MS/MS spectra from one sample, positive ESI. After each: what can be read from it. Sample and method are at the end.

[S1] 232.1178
88.0757 76 C4H10NO+ (loss of C6H8O4)
97.0284 20 C5H5O2+ (loss of C5H13NO3)
100.0756 100 C5H10NO+ (loss of C5H8O4)
101.0789 43
123.0916 40
143.0576 20
166.0862 30 C9H12NO2+ (loss of CH6O3)
213.1232 33
214.1074 100 C10H16NO4+ (loss of H2O)
232.1179 50 C10H18NO5+ (precursor)
What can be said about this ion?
Ion formula C10H18NO5+; adduct and structure open. Estimated probability 1.00. Eluted at 0.3 min.

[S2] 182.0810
91.0542 8 C7H7+ (loss of C2H5NO3)
119.0491 22 C8H7O+ (loss of CH5NO2)
123.0440 37 C7H7O2+ (loss of C2H5NO)
136.0757 100 C8H10NO+ (loss of CH2O2)
137.0791 5
147.0440 19 C9H7O2+ (loss of H2O + NH3)
165.0546 37 C9H9O3+ (loss of NH3)
182.0809 6 C9H12NO3+ (precursor)
Identity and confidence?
C9H11NO3, seen as [M+H]+. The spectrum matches Tyrosine, NC(Cc1ccc(O)cc1)C(=O)O (MSI level 2). Eluted at 0.3 min.

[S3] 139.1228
96.0807 4 C6H10N+ (loss of C2H5N)
97.0760 8 C5H9N2+ (loss of C3H6)
111.0916 6 C6H11N2+ (loss of C2H4)
112.0393 5
121.0396 11
122.0963 7 C8H12N+ (loss of NH3)
124.0995 100
125.1030 5
139.1229 36 C8H15N2+ (precursor)
What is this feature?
C8H15N2+; most likely C8H14N2 as [M+H]+. No structure assigned. Estimated probability 0.95. Eluted at 0.3 min.
Possible structures for C8H14N2 [M+H]+ (probability): 2,3,5,6-tetramethyl-1,2-dihydropyrazine, CC1=NC(C)=C(C)NC1C (0.06); 5-methyl-6-propan-2-yl-2,3-dihydropyrazine, CC1=NCCN=C1C(C)C (0.06); 5,6,7-trimethyl-2,3-dihydro-1H-1,4-diazepine, CC1=NCCNC(C)=C1C (0.03); not listed (0.85)

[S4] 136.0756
91.0542 100 C7H7+ (loss of CH3NO)
92.0575 4
118.0650 4 C8H8N+ (loss of H2O)
119.0491 56 C8H7O+ (loss of NH3)
131.0189 4
136.0756 66 C8H10NO+ (precursor)
Annotation?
Ion formula C8H10NO+; adduct and structure open. Possibly formed in the source. Estimated probability 1.00. Eluted at 0.4 min.

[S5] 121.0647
53.0391 2 C4H5+ (loss of C4H4O)
91.0542 27 C7H7+ (loss of CH2O)
93.0699 41 C7H9+ (loss of CO)
94.0732 2
95.0491 5 C6H7O+ (loss of C2H2)
103.0542 35 C8H7+ (loss of H2O)
104.0574 2
121.0647 100 C8H9O+ (precursor)
Best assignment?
Ion formula C8H9O+; adduct and structure open. Estimated probability 1.00. Eluted at 0.4 min.

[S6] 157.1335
70.0654 23 C4H8N+ (loss of C4H9NO)
72.0810 17 C4H10N+ (loss of C4H7NO)
86.0601 23 C4H8NO+ (loss of C4H9N)
86.0839 72
96.0807 36 C6H10N+ (loss of C2H7NO)
98.0964 23 C6H12N+ (loss of C2H5NO)
124.0994 24
139.1229 78 C8H15N2+ (loss of H2O)
140.1069 100 C8H14NO+ (loss of NH3)
157.1335 51 C8H17N2O+ (precursor)
Which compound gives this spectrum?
Ion formula C8H17N2O+; adduct and structure open. Estimated probability 0.99. Eluted at 0.4 min.

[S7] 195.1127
88.0757 33 C4H10NO+ (loss of C6H5NO)
96.0443 18 C5H6NO+ (loss of C5H9NO)
101.0597 12 C5H9O2+ (loss of C5H6N2)
108.0444 27 C6H6NO+ (loss of C4H9NO)
109.0760 7 C6H9N2+ (loss of C4H6O2)
125.0709 13 C6H9N2O+ (loss of C4H6O)
126.0550 17 C6H8NO2+ (loss of C4H7N)
149.1073 6 C9H13N2+ (loss of CH2O2)
177.1022 39 C10H13N2O+ (loss of H2O)
195.1127 100 C10H15N2O2+ (precursor)
What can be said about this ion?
C10H15N2O2+; most likely C10H14N2O2 as [M+H]+. No structure assigned. Estimated probability 0.84. Eluted at 0.4 min.

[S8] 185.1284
70.0654 5 C4H8N+ (loss of C5H9NO2)
123.0915 5 C7H11N2+ (loss of C2H6O2)
137.1073 5 C8H13N2+ (loss of CH4O2)
149.1073 19 C9H13N2+ (loss of 2 H2O)
167.0811 5
167.1179 100 C9H15N2O+ (loss of H2O)
168.1216 6
185.1283 23 C9H17N2O2+ (precursor)
Best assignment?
Ion formula C9H17N2O2+; adduct and structure open. Estimated probability 0.97. Eluted at 0.4 min.

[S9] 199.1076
70.0655 15 C4H8N+ (loss of C5H7NO3)
97.0760 18 C5H9N2+ (loss of C4H6O3)
112.0757 18 C6H10NO+ (loss of C3H5NO2)
124.0631 17 C6H8N2O+•
135.0916 49 C8H11N2+ (loss of CH2O2 + H2O)
139.0864 11 C7H11N2O+ (loss of C2H4O2)
153.1022 17 C8H13N2O+ (loss of CH2O2)
163.0865 49 C9H11N2O+ (loss of 2 H2O)
181.0971 100 C9H13N2O2+ (loss of H2O)
199.1077 97 C9H15N2O3+ (precursor)
What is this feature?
Ion formula C9H15N2O3+; adduct and structure open. Estimated probability 0.99. Eluted at 0.4 min.

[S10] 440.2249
70.0654 35 C4H8N+
84.0444 6 C4H6NO+
112.0869 17 C5H10N3+
115.0865 7 C5H11N2O+
116.0706 40 C5H10NO2+
173.0921 56 C7H13N2O3+
209.0920 12 C10H13N2O3+
240.1452 15
268.1402 27 C11H18N5O3+ (loss of C7H12N2O3)
440.2249 100 C18H30N7O6+ (precursor)
What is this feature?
C18H30N7O6+; most likely C18H29N7O6 as [M+H]+. No structure assigned. Estimated probability 1.00. Eluted at 0.4 min.
Possible structures for C18H29N7O6 [M+H]+ (probability): N=C(N)NCCCC(NC(=O)C1CCC(=O)N1)C(=O)NCC(=O)N1CCCC1C(=O)O (in silico) (0.21); not listed (0.79)

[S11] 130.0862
55.0547 8 C4H7+ (loss of C2H5NO2)
56.0499 8 C3H6N+ (loss of C3H6O2)
59.0370 12
82.0652 15 C5H8N+ (loss of CH4O2)
84.0445 36 C4H6NO+ (loss of C2H6O)
84.0808 100 C5H10N+ (loss of CH2O2)
85.0285 19 C4H5O2+ (loss of C2H7N)
102.0912 8 C5H12NO+ (loss of CO)
112.0756 48 C6H10NO+ (loss of H2O)
130.0862 52 C6H12NO2+ (precursor)
What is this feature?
C6H12NO2+; most likely C6H11NO2 as [M+H]+. No structure assigned. Estimated probability 0.91. Eluted at 0.4 min.
Possible structures for C6H11NO2 [M+H]+ (probability): 4-(ethylamino)but-2-enoic acid, CCNCC=CC(=O)O (0.07); 1-Ethyl-5-hydroxypyrrolidin-2-one, CCN1C(=O)CCC1O (0.03); not listed (0.90)

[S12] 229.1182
100.0756 16 C5H10NO+ (loss of C5H7NO3)
111.0916 9 C6H11N2+ (loss of C4H6O4)
138.0787 13 C7H10N2O+•
139.0865 45 C7H11N2O+ (loss of C3H6O3)
147.0916 9 C9H11N2+ (loss of CH6O4)
151.0865 95 C8H11N2O+ (loss of C2H6O3)
165.1021 14 C9H13N2O+ (loss of CH2O2 + H2O)
193.0970 44 C10H13N2O2+ (loss of 2 H2O)
211.1077 17 C10H15N2O3+ (loss of H2O)
229.1182 100 C10H17N2O4+ (precursor)
Annotation?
C10H17N2O4+; most likely C10H16N2O4 as [M+H]+. No structure assigned. Likely class: Diazines. Estimated probability 0.98. Eluted at 0.4 min.

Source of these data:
Sample origin: Homo sapiens
Acquired on: Q Exactive
Time: 19:00 h
Material: saliva
Extract: 80% methanol
Project: SEED - Saliva Dataset
